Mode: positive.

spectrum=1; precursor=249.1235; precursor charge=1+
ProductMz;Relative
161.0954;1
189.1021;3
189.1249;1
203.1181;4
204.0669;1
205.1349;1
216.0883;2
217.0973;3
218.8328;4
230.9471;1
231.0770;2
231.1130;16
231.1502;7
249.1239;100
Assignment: Main product ions: 231.1130 C13H15N2O2+, 203.1181 C12H15N2O+, 189.1021 C11H13N2O+. Composition C13H17N2O3+; not identified further. tR 1.4 min.

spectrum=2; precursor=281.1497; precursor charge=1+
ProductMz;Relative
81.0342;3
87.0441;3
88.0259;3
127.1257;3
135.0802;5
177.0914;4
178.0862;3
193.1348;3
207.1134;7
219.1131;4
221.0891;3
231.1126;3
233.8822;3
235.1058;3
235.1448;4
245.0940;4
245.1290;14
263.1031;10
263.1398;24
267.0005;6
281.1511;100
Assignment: Fragment formulas: 263.1398 C14H19N2O3+, 245.1290 C14H17N2O2+, 207.1134 C11H15N2O2+. Composition C14H21N2O4+; not identified further. tR 1.3 min.

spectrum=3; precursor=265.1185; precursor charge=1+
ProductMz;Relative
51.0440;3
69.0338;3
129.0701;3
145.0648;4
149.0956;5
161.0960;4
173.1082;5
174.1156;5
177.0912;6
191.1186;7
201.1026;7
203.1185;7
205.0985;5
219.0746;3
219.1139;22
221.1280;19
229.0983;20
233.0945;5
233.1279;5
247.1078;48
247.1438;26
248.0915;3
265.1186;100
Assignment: Fragment formulas: 247.1078 C13H15N2O3+, 229.0983 C13H13N2O2+, 219.1139 C12H15N2O2+. Composition C13H17N2O4+; not identified further. tR 1.4 min.

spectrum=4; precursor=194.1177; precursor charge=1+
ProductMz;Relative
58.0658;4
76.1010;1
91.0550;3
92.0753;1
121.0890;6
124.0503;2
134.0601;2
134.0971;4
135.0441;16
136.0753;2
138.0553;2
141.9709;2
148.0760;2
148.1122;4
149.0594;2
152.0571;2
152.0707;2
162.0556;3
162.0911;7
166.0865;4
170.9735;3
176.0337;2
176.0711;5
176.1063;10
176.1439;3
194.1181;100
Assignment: Main product ions: 162.0911 C10H12NO+, 148.1122 C10H14N+, 135.0441 C8H7O2+, 58.0658 C3H8N+. Composition C11H16NO2+; not identified further. tR 1.4 min.

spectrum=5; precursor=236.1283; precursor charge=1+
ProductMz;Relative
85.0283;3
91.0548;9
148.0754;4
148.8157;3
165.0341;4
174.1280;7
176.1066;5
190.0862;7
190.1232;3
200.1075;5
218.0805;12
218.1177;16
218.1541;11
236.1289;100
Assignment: Fragments: 218.1177 C13H16NO2+, 200.1075 C13H14NO+, 190.0862 C11H12NO2+, 176.1066 C11H14NO+, 174.1280 C12H16N+, 91.0548 C7H7+. Composition C13H18NO3+; not identified further. tR 1.3 min.

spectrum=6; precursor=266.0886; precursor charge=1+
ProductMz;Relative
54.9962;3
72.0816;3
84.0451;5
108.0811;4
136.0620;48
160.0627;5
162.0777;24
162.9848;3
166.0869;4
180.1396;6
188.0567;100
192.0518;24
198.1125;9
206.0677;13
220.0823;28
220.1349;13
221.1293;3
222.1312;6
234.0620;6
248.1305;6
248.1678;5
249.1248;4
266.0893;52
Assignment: Assigned ions: 192.0518 C7H6N5O2+, 188.0567 C8H6N5O+, 162.0777 C7H8N5+, 136.0620 C5H6N5+. C10H12N5O4+; most likely C10H11N5O4 as [M+H]+. No structure assigned. Likely class: Carboxylic acids and derivatives. tR 1.4 min.
Ranked candidates for C10H11N5O4 [M+H]+: COC(=O)CC(Nc1ncnc2nc[nH]c12)C(=O)O (in silico) (0.10) | 2-(7H-purin-6-ylamino)pentanedioic acid, O=C(O)CCC(Nc1ncnc2nc[nH]c12)C(=O)O (0.04) | other (0.86)

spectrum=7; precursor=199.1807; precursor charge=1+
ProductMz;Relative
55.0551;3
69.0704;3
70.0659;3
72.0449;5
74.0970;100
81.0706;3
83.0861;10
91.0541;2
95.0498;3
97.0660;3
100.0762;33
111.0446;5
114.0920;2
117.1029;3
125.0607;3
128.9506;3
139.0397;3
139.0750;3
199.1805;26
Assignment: Peaks explained: 100.0762 C5H10NO+, 83.0861 C6H11+, 74.0970 C4H12N+, 72.0449 C3H6NO+. C11H23N2O+; most likely C11H22N2O as [M+H]+. No structure assigned. Likely class: Organic carbonic acids and derivatives. tR 1.2 min.
Ranked candidates for C11H22N2O [M+H]+: 3-cyclohexyl-1,1-diethylurea, CCN(CC)C(=O)NC1CCCCC1 (0.20) | other (0.80)

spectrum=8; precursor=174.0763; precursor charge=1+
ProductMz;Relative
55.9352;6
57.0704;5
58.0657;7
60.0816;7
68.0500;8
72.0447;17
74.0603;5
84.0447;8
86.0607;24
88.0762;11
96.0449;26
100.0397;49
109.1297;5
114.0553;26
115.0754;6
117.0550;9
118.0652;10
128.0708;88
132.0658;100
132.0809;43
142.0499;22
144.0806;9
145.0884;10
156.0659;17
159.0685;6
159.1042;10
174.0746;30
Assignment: Fragment formulas: 132.0658 C5H10NO3+, 128.0708 C6H10NO2+, 114.0553 C5H8NO2+, 100.0397 C4H6NO2+, 96.0449 C5H6NO+, 86.0607 C4H8NO+. Composition C7H12NO4+; not identified further. tR 1.3 min.

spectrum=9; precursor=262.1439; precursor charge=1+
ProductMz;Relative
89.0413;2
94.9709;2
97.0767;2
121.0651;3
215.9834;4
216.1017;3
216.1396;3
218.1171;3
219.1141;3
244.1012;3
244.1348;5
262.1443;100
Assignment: Main product ions: 244.1348 C15H18NO2+, 218.1171 C13H16NO2+, 216.1017 C13H14NO2+, 121.0651 C8H9O+. Composition C15H20NO3+; not identified further. tR 1.3 min.
Ranked candidates for C15H19NO3 [M+H]+: O=C1CC2C(=CCN3C(=O)CC4CCCCC423)CO1 (0.15) | COc1ccc2c(c1)CCN1CC(C(=O)O)CCC21 (0.05) | other (0.80)

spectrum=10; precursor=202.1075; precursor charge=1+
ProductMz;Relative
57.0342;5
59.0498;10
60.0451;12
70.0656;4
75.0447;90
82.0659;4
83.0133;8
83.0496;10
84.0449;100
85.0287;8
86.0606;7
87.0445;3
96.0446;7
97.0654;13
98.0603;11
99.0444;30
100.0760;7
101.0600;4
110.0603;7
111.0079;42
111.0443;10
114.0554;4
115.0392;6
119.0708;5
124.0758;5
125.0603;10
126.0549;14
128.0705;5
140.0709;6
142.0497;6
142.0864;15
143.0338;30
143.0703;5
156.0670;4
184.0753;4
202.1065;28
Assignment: Fragments: 84.0449 C4H6NO+, 75.0447 C3H7O2+. Composition C9H16NO4+; not identified further. tR 1.3 min.

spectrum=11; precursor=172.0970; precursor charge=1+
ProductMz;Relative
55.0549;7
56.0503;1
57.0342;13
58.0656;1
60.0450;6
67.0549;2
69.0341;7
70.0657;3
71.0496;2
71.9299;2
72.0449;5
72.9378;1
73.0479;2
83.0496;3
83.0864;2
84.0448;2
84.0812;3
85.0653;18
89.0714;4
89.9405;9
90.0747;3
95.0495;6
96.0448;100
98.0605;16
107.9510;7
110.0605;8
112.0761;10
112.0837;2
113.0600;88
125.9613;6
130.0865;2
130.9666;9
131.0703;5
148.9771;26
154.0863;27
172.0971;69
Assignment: Main product ions: 154.0863 C8H12NO2+, 113.0600 C6H9O2+, 96.0448 C5H6NO+. Composition C8H14NO3+; not identified further. tR 1.4 min.

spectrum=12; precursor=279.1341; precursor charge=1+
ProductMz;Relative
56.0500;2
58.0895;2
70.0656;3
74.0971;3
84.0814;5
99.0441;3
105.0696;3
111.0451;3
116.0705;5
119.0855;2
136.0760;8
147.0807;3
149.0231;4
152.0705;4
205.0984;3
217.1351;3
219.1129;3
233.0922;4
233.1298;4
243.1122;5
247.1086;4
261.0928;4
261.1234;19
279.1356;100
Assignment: Peaks explained: 261.1234 C14H17N2O3+, 136.0760 C8H10NO+, 116.0705 C5H10NO2+. Tentative composition C14H19N2O4+. tR 1.4 min.

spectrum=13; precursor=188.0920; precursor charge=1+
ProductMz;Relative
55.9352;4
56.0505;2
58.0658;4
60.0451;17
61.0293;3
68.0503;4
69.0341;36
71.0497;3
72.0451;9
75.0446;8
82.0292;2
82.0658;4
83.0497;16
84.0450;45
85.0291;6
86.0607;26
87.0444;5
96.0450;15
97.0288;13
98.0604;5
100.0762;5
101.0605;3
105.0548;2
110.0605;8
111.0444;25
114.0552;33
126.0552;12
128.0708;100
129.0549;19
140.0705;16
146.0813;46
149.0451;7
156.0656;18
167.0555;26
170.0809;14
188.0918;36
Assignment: Fragments: 146.0813 C6H12NO3+, 128.0708 C6H10NO2+, 84.0450 C4H6NO+, 69.0341 C4H5O+. Composition C8H14NO4+; not identified further. Likely class: Organooxygen compounds. tR 1.2 min.

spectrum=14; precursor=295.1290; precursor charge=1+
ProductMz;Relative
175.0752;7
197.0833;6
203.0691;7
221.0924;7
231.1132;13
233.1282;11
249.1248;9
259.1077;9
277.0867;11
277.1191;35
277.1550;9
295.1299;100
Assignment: Assigned ions: 277.1191 C14H17N2O4+, 259.1077 C14H15N2O3+, 233.1282 C13H17N2O2+, 231.1132 C13H15N2O2+. Composition C14H19N2O5+; not identified further. tR 1.3 min.

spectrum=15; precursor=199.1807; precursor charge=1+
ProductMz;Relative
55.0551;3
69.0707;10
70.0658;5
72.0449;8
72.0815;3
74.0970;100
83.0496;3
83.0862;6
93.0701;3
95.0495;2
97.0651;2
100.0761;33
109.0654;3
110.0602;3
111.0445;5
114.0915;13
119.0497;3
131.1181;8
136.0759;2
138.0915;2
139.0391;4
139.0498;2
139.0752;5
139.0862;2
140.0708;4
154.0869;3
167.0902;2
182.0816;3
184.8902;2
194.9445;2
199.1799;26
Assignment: Fragment formulas: 131.1181 C6H15N2O+, 114.0915 C6H12NO+, 100.0761 C5H10NO+, 74.0970 C4H12N+, 72.0449 C3H6NO+, 69.0707 C5H9+. C11H23N2O+; most likely C11H22N2O as [M+H]+. No structure assigned. Likely class: Organic carbonic acids and derivatives. tR 1.4 min.
Ranked candidates for C11H22N2O [M+H]+: 3-cyclohexyl-1,1-diethylurea, CCN(CC)C(=O)NC1CCCCC1 (0.20) | other (0.80)

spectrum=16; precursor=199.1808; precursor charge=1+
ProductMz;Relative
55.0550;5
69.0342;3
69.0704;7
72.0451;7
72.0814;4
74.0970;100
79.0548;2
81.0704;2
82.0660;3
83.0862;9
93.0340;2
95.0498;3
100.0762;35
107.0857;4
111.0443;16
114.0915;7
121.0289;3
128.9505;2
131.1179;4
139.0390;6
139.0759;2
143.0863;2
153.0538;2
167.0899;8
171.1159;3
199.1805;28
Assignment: Peaks explained: 114.0915 C6H12NO+, 100.0762 C5H10NO+, 83.0862 C6H11+, 74.0970 C4H12N+, 72.0451 C3H6NO+, 69.0704 C5H9+. C11H23N2O+; most likely C11H22N2O as [M+H]+. No structure assigned. Likely class: Organic carbonic acids and derivatives. tR 1.3 min.
Ranked candidates for C11H22N2O [M+H]+: 3-cyclohexyl-1,1-diethylurea, CCN(CC)C(=O)NC1CCCCC1 (0.20) | other (0.80)

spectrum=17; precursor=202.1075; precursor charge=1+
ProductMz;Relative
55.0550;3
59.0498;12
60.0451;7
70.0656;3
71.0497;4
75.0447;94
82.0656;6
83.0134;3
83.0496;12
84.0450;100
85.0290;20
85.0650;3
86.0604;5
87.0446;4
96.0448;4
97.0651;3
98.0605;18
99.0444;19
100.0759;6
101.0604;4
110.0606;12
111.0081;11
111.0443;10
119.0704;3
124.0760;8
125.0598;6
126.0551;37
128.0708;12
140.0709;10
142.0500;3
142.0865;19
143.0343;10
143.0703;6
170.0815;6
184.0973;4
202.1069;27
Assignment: Assigned ions: 126.0551 C6H8NO2+, 85.0290 C4H5O2+, 84.0450 C4H6NO+, 75.0447 C3H7O2+. Composition C9H16NO4+; not identified further. tR 1.4 min.

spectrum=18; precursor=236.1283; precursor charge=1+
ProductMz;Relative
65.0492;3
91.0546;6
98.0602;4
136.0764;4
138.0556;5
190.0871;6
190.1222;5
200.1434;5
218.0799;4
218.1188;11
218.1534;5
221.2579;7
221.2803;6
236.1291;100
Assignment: Composition C13H18NO3+; not identified further. tR 1.2 min.
Ranked candidates for C13H17NO3 [M+H]+: Virosine B, O=C1C=C2CC3C(O)CC2(O1)C1CCCCN31 (0.14) | 6-(2-hydroxypropyl)-2,4-dimethyl-1,4-benzoxazin-3-one, CC(O)Cc1ccc2c(c1)N(C)C(=O)C(C)O2 (0.03) | other (0.83)

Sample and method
Source given for the study: environmental samples
MS platform: Q Exactive HF
Preparation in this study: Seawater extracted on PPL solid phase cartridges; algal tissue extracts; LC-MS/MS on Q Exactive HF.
Setting: kelp forest site 1
Extract: PPL solid phase extraction
Material: seawater dissolved organic matter
Water position: Benthos
Title: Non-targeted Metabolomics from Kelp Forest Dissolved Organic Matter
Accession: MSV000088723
